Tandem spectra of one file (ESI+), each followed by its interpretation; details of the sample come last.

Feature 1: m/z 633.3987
85.0289 ... 95%, 95.0859 ... 40% (C7H11+),
107.0858 ... 37% (C8H11+), 119.0857 ... 42% (C9H11+),
133.1011 ... 42% (C10H13+), 159.1167 ... 61% (C12H15+),
173.1324 ... 36% (C13H17+), 187.1482 ... 66% (C14H19+),
189.1636 ... 54% (C14H21+), 199.1481 ... 39% (C15H19+),
201.1640 ... 54% (C15H21+), 203.1797 ... 46% (C15H23+),
237.1638 ... 39%, 405.3147 ... 100% (C29H41O+),
423.3249 ... 37%, 433.3094 ... 50%,
451.3208 ... 87% (C30H43O3+), 469.3310 ... 69% (C30H45O4+)
Assignment: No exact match. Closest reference: 3-(Hexopyranosyloxy)-2,6,23-trihydroxyolean-12-en-28-oic acid, CC1(C)CCC2(C(=O)O)CCC3(C)C(=CCC4C5(C)CC(O)C(OC6OC(CO)C(O)C(O)C6O)C(C)(CO)C5C(O)CC43C)C2C1 ([M+H]+ 667.4052), shifted by -34.0055 (-H2O2). Likely C36H56O9, observed as [M+H]+. The formula is firmer than the structure. Retention 4.0 min.

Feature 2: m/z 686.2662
79.0548 ... 6% (C6H7+), 81.0705 ... 7% (C6H9+),
95.0859 ... 4% (C7H11+), 107.0493 ... 3%,
107.0859 ... 44% (C8H11+), 109.1016 ... 3%,
127.0390 ... 4% (C6H7O3+), 135.0805 ... 32% (C9H11O+),
153.0909 ... 20% (C9H13O2+), 163.0753 ... 100% (C10H11O2+),
181.0858 ... 20% (C10H13O3+), 199.0963 ... 3%,
307.1181 ... 4%, 309.1329 ... 35% (C16H21O6+),
325.1280 ... 6% (C16H21O7+), 327.1436 ... 55% (C16H23O7+),
499.1822 ... 3%
Assignment: Likely formula C31H40O16 ([M+NH4]+, ion C31H44NO16+). Estimated probability 0.91. Retention 4.0 min.

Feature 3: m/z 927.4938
85.0289 ... 100% (C4H5O2+), 97.0288 ... 30% (C5H5O2+),
111.0443 ... 25% (C6H7O2+), 115.0392 ... 24% (C5H7O3+),
129.0548 ... 40% (C6H9O3+), 187.1481 ... 35% (C14H19+),
189.1636 ... 30% (C14H21+), 201.1636 ... 25% (C15H21+),
217.1587 ... 23% (C15H21O+), 235.1689 ... 27% (C15H23O2+),
237.1637 ... 36% (C18H21+), 239.1793 ... 22% (C18H23+),
285.1845 ... 27% (C19H25O2+), 405.3149 ... 77% (C29H41O+),
423.3250 ... 26% (C29H43O2+), 433.3102 ... 34% (C30H41O2+),
451.3202 ... 67% (C30H43O3+), 469.3311 ... 72% (C30H45O4+)
Assignment: The ion is C47H75O18+. Estimated probability 0.95. Retention 4.0 min.

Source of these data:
Organism: Stachytarpheta cayennensis
Acquired on: Q Exactive
Preparation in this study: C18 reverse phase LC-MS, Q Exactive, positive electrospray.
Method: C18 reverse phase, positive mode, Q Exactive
Extract: methanol-water (4:1)
Material: plant
Latitude and longitude as deposited: 21.62 N, 158.01 W
Title: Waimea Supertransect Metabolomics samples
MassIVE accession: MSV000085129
